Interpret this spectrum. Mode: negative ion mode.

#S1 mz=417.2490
57.0346 11 C3H5O-
59.0138 100 C2H3O2-
99.0450 9 C5H7O2-
143.0716 10 C7H11O3-
185.0335 8
220.9389 7
286.8523 9
What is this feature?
Ion formula C21H37O8-; adduct and structure open. Confidence 0.93. Eluted at 11.0 min. Collision energy 30.

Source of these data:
Species: Caenorhabditis elegans
Instrument: Thermo Orbitrap ID-X Tribrid
Preparation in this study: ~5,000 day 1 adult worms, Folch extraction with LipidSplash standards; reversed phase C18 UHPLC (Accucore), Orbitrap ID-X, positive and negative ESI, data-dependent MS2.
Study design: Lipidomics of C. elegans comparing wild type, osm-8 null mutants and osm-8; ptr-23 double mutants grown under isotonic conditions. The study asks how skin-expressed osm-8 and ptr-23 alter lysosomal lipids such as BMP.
Genotype: osm-8(dr170) mutant
Time: day 1 adult
Material: whole worms (day 1 adults)
Method: negative mode lipidomics, C18
Medium: NGM plates with OP50, 51 mM NaCl
Title: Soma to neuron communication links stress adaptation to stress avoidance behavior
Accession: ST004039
